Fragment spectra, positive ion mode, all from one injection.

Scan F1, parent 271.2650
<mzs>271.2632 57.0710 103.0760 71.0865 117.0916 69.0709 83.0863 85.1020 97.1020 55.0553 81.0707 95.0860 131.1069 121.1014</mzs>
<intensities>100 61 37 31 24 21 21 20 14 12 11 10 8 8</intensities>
<ion>"C17H35O2+ (precursor)" "C4H9+" "C5H11O2+" "C5H11+" "C6H13O2+" "C5H9+" "C6H11+" "C6H13+" "C7H13+" "C4H7+" "C6H9+" "C7H11+" "C7H15O2+" "C9H13+"</ion>
Call: C17H35O2+; most likely C17H34O2 as [M+H]+. No structure assigned. Class: Fatty Acyls. Retention time: 30.7 min.
Ranked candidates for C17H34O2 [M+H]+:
- Methyl hexadecanoate, CCCCCCCCCCCCCCCC(=O)OC: 38%
- other: 62%

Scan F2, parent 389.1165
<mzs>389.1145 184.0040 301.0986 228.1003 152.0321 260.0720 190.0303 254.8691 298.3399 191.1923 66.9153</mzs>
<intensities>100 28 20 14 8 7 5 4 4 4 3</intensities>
<ion>"C17H22N2NaO5S+ (precursor)" "" "C14H18N2NaO2S+ loss of C3H4O3" "C12H15NNaO2+" "C5H7NNaO3+" "C12H15NNaO2S+" "" "" "" "" ""</ion>
Call: C17H22N2NaO5S+; most likely C17H22N2O5S as [M+Na]+. No structure assigned. Class: Carboxylic acids and derivatives. Retention time: 30.7 min.

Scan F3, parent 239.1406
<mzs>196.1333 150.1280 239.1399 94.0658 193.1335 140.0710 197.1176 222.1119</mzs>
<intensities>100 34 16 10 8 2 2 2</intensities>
<ion>"C11H18NO2+ loss of HNCO" "C10H16N+ loss of C2H3NO3" "C12H19N2O3+ (precursor)" "C6H8N+" "C11H17N2O+ loss of CH2O2" "" "" ""</ion>
Call: Best formula C12H18N2O3 as [M+H]+; not identified further. Retention time: 30.7 min.

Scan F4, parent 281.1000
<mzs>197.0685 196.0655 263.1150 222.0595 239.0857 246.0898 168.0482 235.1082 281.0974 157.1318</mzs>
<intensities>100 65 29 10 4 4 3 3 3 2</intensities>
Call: No confident match or formula. Retention time: 30.7 min.

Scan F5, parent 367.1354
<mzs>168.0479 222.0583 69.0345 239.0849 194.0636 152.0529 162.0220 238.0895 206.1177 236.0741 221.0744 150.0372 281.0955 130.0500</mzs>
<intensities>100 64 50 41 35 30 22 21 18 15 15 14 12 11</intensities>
<ion>"C8H10NOS+" "C11H12NO2S+" "C4H5O+" "C11H15N2O2S+" "C10H12NOS+" "C8H10NS+" "C5H8NO3S+" "C12H16NO2S+" "C12H16NO2+" "C12H14NO2S+" "C11H13N2OS+" "C8H8NS+" "C13H17N2O3S+ loss of C4H6O2" "C5H8NO3+"</ion>
Call: C17H23N2O5S+; most likely C17H22N2O5S as [M+H]+. No structure assigned. Class: Carboxylic acids and derivatives. Retention time: 30.7 min.

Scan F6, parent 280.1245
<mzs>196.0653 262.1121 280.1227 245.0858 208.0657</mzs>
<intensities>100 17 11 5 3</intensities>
<ion>"C7H10N5S+ loss of C5H8O" "C12H16N5S+ loss of H2O" "C12H18N5OS+ (precursor)" "C12H13N4S+ loss of H2O + NH3" ""</ion>
Call: C12H18N5OS+; most likely C12H17N5OS as [M+H]+. No structure assigned. Retention time: 30.7 min.
Ranked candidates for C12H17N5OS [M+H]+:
- CSc1nc(NCC=C(C)CO)c2c(ncn2C)n1: 19%
- CSc1nc(NCC=C(C)CO)c2ncn(C)c2n1 (in silico): 6%
- CSc1nc(N(C)CC=C(C)CO)c2[nH]cnc2n1 (in silico): 4%
- other: 71%

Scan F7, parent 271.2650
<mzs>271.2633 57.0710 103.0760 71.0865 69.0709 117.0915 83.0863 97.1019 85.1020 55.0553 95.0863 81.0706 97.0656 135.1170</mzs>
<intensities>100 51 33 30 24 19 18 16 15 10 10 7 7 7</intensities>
<ion>"C17H35O2+ (precursor)" "C4H9+" "C5H11O2+" "C5H11+" "C5H9+" "C6H13O2+" "C6H11+" "C7H13+" "C6H13+" "C4H7+" "C7H11+" "C6H9+" "C6H9O+" "C10H15+"</ion>
Call: C17H35O2+; most likely C17H34O2 as [M+H]+. No structure assigned. Class: Fatty Acyls. Retention time: 30.7 min.
Ranked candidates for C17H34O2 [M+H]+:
- Methyl hexadecanoate, CCCCCCCCCCCCCCCC(=O)OC: 38%
- other: 62%

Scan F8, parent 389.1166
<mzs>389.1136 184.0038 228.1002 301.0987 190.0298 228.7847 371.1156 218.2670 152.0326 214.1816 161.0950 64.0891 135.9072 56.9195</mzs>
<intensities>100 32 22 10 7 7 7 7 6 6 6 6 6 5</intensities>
<ion>"C17H22N2NaO5S+ (precursor)" "" "C12H15NNaO2+" "C14H18N2NaO2S+ loss of C3H4O3" "" "" "" "" "C5H7NNaO3+" "" "C9H14NaO+" "" "" ""</ion>
Call: C17H22N2NaO5S+; most likely C17H22N2O5S as [M+Na]+. No structure assigned. Class: Carboxylic acids and derivatives. Retention time: 30.7 min.

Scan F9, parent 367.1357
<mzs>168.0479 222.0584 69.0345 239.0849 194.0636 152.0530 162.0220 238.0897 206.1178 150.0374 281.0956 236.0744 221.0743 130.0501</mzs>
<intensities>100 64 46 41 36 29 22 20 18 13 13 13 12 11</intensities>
<ion>"C8H10NOS+" "C11H12NO2S+" "C4H5O+" "C11H15N2O2S+" "C10H12NOS+" "C8H10NS+" "C5H8NO3S+" "C12H16NO2S+" "C12H16NO2+" "C8H8NS+" "C13H17N2O3S+ loss of C4H6O2" "C12H14NO2S+" "C11H13N2OS+" "C5H8NO3+"</ion>
Call: C17H23N2O5S+; most likely C17H22N2O5S as [M+H]+. No structure assigned. Class: Carboxylic acids and derivatives. Retention time: 30.7 min.

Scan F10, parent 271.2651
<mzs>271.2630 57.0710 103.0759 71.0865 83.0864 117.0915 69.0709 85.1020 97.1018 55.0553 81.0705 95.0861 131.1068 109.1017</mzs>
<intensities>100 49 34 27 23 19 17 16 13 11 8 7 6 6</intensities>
<ion>"C17H35O2+ (precursor)" "C4H9+" "C5H11O2+" "C5H11+" "C6H11+" "C6H13O2+" "C5H9+" "C6H13+" "C7H13+" "C4H7+" "C6H9+" "C7H11+" "C7H15O2+" "C8H13+"</ion>
Call: C17H35O2+; most likely C17H34O2 as [M+H]+. No structure assigned. Class: Fatty Acyls. Retention time: 30.7 min.
Ranked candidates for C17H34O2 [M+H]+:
- Methyl hexadecanoate, CCCCCCCCCCCCCCCC(=O)OC: 38%
- other: 62%

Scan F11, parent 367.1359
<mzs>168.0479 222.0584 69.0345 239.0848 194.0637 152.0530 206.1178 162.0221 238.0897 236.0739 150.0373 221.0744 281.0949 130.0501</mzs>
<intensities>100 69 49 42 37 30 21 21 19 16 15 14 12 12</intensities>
<ion>"C8H10NOS+" "C11H12NO2S+" "C4H5O+" "C11H15N2O2S+" "C10H12NOS+" "C8H10NS+" "C12H16NO2+" "C5H8NO3S+" "C12H16NO2S+" "C12H14NO2S+" "C8H8NS+" "C11H13N2OS+" "C13H17N2O3S+ loss of C4H6O2" "C5H8NO3+"</ion>
Call: C17H23N2O5S+; most likely C17H22N2O5S as [M+H]+. No structure assigned. Class: Carboxylic acids and derivatives. Retention time: 30.8 min.

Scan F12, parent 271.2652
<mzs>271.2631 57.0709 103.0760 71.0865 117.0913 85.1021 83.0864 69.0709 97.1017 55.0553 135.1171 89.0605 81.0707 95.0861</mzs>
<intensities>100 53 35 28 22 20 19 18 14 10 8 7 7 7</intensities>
<ion>"C17H35O2+ (precursor)" "C4H9+" "C5H11O2+" "C5H11+" "C6H13O2+" "C6H13+" "C6H11+" "C5H9+" "C7H13+" "C4H7+" "C10H15+" "" "C6H9+" "C7H11+"</ion>
Call: C17H35O2+; most likely C17H34O2 as [M+H]+. No structure assigned. Class: Fatty Acyls. Retention time: 30.8 min.
Ranked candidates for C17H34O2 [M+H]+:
- Methyl hexadecanoate, CCCCCCCCCCCCCCCC(=O)OC: 38%
- other: 62%

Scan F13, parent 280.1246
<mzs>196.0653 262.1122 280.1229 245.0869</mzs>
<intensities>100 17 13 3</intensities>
<ion>"C7H10N5S+ loss of C5H8O" "C12H16N5S+ loss of H2O" "C12H18N5OS+ (precursor)" ""</ion>
Call: C12H18N5OS+; most likely C12H17N5OS as [M+H]+. No structure assigned. Retention time: 30.8 min.
Ranked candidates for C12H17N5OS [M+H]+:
- CSc1nc(NCC=C(C)CO)c2c(ncn2C)n1: 19%
- CSc1nc(NCC=C(C)CO)c2ncn(C)c2n1 (in silico): 6%
- CSc1nc(N(C)CC=C(C)CO)c2[nH]cnc2n1 (in silico): 4%
- other: 71%

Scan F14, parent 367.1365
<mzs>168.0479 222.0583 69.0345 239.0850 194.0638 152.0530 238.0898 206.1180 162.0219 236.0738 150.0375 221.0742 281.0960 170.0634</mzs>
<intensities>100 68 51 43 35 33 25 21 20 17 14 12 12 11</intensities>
<ion>"C8H10NOS+" "C11H12NO2S+" "C4H5O+" "C11H15N2O2S+" "C10H12NOS+" "C8H10NS+" "C12H16NO2S+" "C12H16NO2+" "C5H8NO3S+" "C12H14NO2S+" "C8H8NS+" "C11H13N2OS+" "C13H17N2O3S+ loss of C4H6O2" "C8H12NOS+"</ion>
Call: C17H23N2O5S+; most likely C17H22N2O5S as [M+H]+. No structure assigned. Class: Carboxylic acids and derivatives. Retention time: 30.8 min.

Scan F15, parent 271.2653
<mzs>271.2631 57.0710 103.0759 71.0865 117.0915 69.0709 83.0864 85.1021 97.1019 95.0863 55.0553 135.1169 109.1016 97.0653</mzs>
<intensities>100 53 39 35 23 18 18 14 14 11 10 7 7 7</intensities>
<ion>"C17H35O2+ (precursor)" "C4H9+" "C5H11O2+" "C5H11+" "C6H13O2+" "C5H9+" "C6H11+" "C6H13+" "C7H13+" "C7H11+" "C4H7+" "C10H15+" "C8H13+" "C6H9O+"</ion>
Call: C17H35O2+; most likely C17H34O2 as [M+H]+. No structure assigned. Class: Fatty Acyls. Retention time: 30.8 min.
Ranked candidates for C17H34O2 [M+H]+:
- Methyl hexadecanoate, CCCCCCCCCCCCCCCC(=O)OC: 38%
- other: 62%

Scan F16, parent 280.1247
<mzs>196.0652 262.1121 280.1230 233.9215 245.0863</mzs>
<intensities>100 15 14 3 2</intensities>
<ion>"C7H10N5S+ loss of C5H8O" "C12H16N5S+ loss of H2O" "C12H18N5OS+ (precursor)" "" ""</ion>
Call: C12H18N5OS+; most likely C12H17N5OS as [M+H]+. No structure assigned. Retention time: 30.8 min.
Ranked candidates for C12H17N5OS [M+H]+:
- CSc1nc(NCC=C(C)CO)c2c(ncn2C)n1: 19%
- CSc1nc(NCC=C(C)CO)c2ncn(C)c2n1 (in silico): 6%
- CSc1nc(N(C)CC=C(C)CO)c2[nH]cnc2n1 (in silico): 4%
- other: 71%

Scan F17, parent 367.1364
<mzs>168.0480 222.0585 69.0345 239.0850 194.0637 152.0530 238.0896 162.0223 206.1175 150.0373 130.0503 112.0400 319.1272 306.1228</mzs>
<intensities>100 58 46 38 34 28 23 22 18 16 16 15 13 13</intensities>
<ion>"C8H10NOS+" "C11H12NO2S+" "C4H5O+" "C11H15N2O2S+" "C10H12NOS+" "C8H10NS+" "C12H16NO2S+" "C5H8NO3S+" "C12H16NO2+" "C8H8NS+" "C5H8NO3+" "C5H6NO2+" "" "C15H18N2O5+•"</ion>
Call: C17H23N2O5S+; most likely C17H22N2O5S as [M+H]+. No structure assigned. Class: Carboxylic acids and derivatives. Retention time: 30.8 min.

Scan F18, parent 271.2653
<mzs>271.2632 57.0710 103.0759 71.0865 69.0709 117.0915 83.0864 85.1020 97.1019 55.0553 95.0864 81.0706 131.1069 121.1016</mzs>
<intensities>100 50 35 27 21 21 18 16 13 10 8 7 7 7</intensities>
<ion>"C17H35O2+ (precursor)" "C4H9+" "C5H11O2+" "C5H11+" "C5H9+" "C6H13O2+" "C6H11+" "C6H13+" "C7H13+" "C4H7+" "C7H11+" "C6H9+" "C7H15O2+" "C9H13+"</ion>
Call: C17H35O2+; most likely C17H34O2 as [M+H]+. No structure assigned. Class: Fatty Acyls. Retention time: 30.8 min.
Ranked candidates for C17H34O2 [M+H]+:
- Methyl hexadecanoate, CCCCCCCCCCCCCCCC(=O)OC: 38%
- other: 62%

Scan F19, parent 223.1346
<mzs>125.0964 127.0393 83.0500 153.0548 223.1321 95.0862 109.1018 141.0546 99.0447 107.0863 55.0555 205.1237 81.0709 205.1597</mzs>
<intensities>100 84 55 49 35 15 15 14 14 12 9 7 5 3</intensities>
<ion>"C8H13O+ loss of C5H6O2" "C6H7O3+ loss of C7H12" "C5H7O+" "C8H9O3+ loss of C5H10" "C13H19O3+ (precursor)" "C7H11+" "C8H13+" "C7H9O3+ loss of C6H10" "C5H7O2+" "C8H11+" "" "C13H17O2+ loss of H2O" "C6H9+" ""</ion>
Call: The ion is C13H19O3+. Retention time: 30.8 min.

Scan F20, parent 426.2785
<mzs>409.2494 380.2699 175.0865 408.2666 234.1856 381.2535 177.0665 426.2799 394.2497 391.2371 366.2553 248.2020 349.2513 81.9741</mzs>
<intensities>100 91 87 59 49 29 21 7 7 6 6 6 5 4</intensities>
<ion>"C25H33N2O3+ loss of NH3" "C24H34N3O+ loss of CH2O2" "C10H11N2O+" "C25H34N3O2+ loss of H2O" "C15H24NO+" "C24H33N2O2+ loss of CH3NO" "C9H9N2O2+" "C25H36N3O3+ (precursor)" "C24H32N3O2+ loss of CH4O" "C25H31N2O2+ loss of H2O + NH3" "C23H32N3O+ loss of C2H4O2" "C16H26NO+" "C20H33N2O3+ loss of C5H3N" ""</ion>
Call: The ion is C25H36N3O3+. Retention time: 30.8 min.

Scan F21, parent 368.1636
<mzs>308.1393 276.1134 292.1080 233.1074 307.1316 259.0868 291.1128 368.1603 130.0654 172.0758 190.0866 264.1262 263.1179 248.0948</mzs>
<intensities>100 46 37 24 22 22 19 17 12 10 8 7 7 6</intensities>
<ion>"C18H18N3O2+ loss of C2H4O2" "C17H14N3O+ loss of C3H8O3" "C17H14N3O2+ loss of C3H8O2" "C16H13N2+" "C18H17N3O2+•" "C17H11N2O+" "C18H15N2O2+ loss of C2H7NO2" "C20H22N3O4+ (precursor)" "C9H8N+" "C11H10NO+" "C11H12NO2+" "" "C17H15N2O+" ""</ion>
Call: C20H22N3O4+; most likely C20H21N3O4 as [M+H]+. No structure assigned. Retention time: 30.8 min.

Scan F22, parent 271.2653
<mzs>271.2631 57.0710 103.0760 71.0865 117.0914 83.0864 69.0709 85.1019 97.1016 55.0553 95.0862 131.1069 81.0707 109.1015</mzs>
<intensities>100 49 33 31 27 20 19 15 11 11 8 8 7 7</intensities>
<ion>"C17H35O2+ (precursor)" "C4H9+" "C5H11O2+" "C5H11+" "C6H13O2+" "C6H11+" "C5H9+" "C6H13+" "C7H13+" "C4H7+" "C7H11+" "C7H15O2+" "C6H9+" "C8H13+"</ion>
Call: C17H35O2+; most likely C17H34O2 as [M+H]+. No structure assigned. Class: Fatty Acyls. Retention time: 30.8 min.
Ranked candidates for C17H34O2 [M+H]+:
- Methyl hexadecanoate, CCCCCCCCCCCCCCCC(=O)OC: 38%
- other: 62%

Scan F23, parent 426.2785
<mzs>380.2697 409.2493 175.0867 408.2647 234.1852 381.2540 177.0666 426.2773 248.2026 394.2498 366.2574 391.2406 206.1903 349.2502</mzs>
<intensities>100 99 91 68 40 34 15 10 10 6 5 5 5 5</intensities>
<ion>"C24H34N3O+ loss of CH2O2" "C25H33N2O3+ loss of NH3" "C10H11N2O+" "C25H34N3O2+ loss of H2O" "C15H24NO+" "C24H33N2O2+ loss of CH3NO" "C9H9N2O2+" "C25H36N3O3+ (precursor)" "C16H26NO+" "C24H32N3O2+ loss of CH4O" "" "C25H31N2O2+ loss of H2O + NH3" "C14H24N+" "C20H33N2O3+ loss of C5H3N"</ion>
Call: The ion is C25H36N3O3+. Retention time: 30.8 min.

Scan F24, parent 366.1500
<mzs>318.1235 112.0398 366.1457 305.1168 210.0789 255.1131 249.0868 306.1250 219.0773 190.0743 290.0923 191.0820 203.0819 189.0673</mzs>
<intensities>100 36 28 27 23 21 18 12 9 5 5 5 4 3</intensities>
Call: No annotation. Retention time: 30.8 min.

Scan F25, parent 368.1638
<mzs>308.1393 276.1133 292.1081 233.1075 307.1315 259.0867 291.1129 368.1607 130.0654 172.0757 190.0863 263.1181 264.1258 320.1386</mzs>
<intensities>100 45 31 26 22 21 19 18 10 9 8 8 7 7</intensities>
<ion>"C18H18N3O2+ loss of C2H4O2" "C17H14N3O+ loss of C3H8O3" "C17H14N3O2+ loss of C3H8O2" "C16H13N2+" "C18H17N3O2+•" "C17H11N2O+" "C18H15N2O2+ loss of C2H7NO2" "C20H22N3O4+ (precursor)" "C9H8N+" "C11H10NO+" "C11H12NO2+" "C17H15N2O+" "" "C19H18N3O2+ loss of CH4O2"</ion>
Call: C20H22N3O4+; most likely C20H21N3O4 as [M+H]+. No structure assigned. Retention time: 30.9 min.

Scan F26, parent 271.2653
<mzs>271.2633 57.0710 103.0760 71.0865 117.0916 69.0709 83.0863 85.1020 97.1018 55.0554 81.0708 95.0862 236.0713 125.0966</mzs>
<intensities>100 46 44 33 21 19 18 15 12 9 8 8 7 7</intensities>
<ion>"C17H35O2+ (precursor)" "C4H9+" "C5H11O2+" "C5H11+" "C6H13O2+" "C5H9+" "C6H11+" "C6H13+" "C7H13+" "" "C6H9+" "C7H11+" "" "C8H13O+"</ion>
Call: C17H35O2+; most likely C17H34O2 as [M+H]+. No structure assigned. Class: Fatty Acyls. Retention time: 30.9 min.
Ranked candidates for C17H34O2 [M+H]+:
- Methyl hexadecanoate, CCCCCCCCCCCCCCCC(=O)OC: 38%
- other: 62%

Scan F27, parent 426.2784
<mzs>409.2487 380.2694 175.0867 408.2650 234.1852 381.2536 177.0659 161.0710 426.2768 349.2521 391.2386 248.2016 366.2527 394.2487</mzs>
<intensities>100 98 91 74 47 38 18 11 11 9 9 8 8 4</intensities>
<ion>"C25H33N2O3+ loss of NH3" "C24H34N3O+ loss of CH2O2" "C10H11N2O+" "C25H34N3O2+ loss of H2O" "C15H24NO+" "C24H33N2O2+ loss of CH3NO" "C9H9N2O2+" "C9H9N2O+" "C25H36N3O3+ (precursor)" "" "C25H31N2O2+ loss of H2O + NH3" "C16H26NO+" "" "C24H32N3O2+ loss of CH4O"</ion>
Call: The ion is C25H36N3O3+. Retention time: 30.9 min.

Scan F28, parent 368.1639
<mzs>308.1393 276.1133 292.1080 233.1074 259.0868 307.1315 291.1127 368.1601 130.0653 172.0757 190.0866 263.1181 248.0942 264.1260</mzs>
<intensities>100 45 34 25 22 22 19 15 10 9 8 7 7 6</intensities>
<ion>"C18H18N3O2+ loss of C2H4O2" "C17H14N3O+ loss of C3H8O3" "C17H14N3O2+ loss of C3H8O2" "C16H13N2+" "C17H11N2O+" "C18H17N3O2+•" "C18H15N2O2+ loss of C2H7NO2" "C20H22N3O4+ (precursor)" "C9H8N+" "C11H10NO+" "C11H12NO2+" "C17H15N2O+" "" ""</ion>
Call: C20H22N3O4+; most likely C20H21N3O4 as [M+H]+. No structure assigned. Retention time: 30.9 min.

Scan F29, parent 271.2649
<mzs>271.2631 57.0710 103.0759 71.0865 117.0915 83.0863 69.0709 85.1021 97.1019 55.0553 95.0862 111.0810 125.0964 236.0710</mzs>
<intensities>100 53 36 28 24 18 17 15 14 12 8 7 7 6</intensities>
<ion>"C17H35O2+ (precursor)" "C4H9+" "C5H11O2+" "C5H11+" "C6H13O2+" "C6H11+" "C5H9+" "C6H13+" "C7H13+" "C4H7+" "C7H11+" "C7H11O+" "C8H13O+" ""</ion>
Call: C17H35O2+; most likely C17H34O2 as [M+H]+. No structure assigned. Class: Fatty Acyls. Retention time: 30.9 min.
Ranked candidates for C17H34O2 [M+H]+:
- Methyl hexadecanoate, CCCCCCCCCCCCCCCC(=O)OC: 38%
- other: 62%

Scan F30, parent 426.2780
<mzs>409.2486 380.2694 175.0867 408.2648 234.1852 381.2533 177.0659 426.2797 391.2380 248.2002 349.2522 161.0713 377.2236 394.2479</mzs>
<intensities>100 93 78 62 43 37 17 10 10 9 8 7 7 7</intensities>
<ion>"C25H33N2O3+ loss of NH3" "C24H34N3O+ loss of CH2O2" "C10H11N2O+" "C25H34N3O2+ loss of H2O" "C15H24NO+" "C24H33N2O2+ loss of CH3NO" "C9H9N2O2+" "C25H36N3O3+ (precursor)" "C25H31N2O2+ loss of H2O + NH3" "C16H26NO+" "" "C9H9N2O+" "C24H29N2O2+ loss of CH7NO" "C24H32N3O2+ loss of CH4O"</ion>
Call: The ion is C25H36N3O3+. Retention time: 30.9 min.

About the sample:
Organism: Streptomyces coelicolor
Acquired on: Diones UltiMate 3000
Preparation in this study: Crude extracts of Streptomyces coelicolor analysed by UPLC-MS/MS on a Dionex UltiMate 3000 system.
Dataset: Streptomyces data August 2019
MassIVE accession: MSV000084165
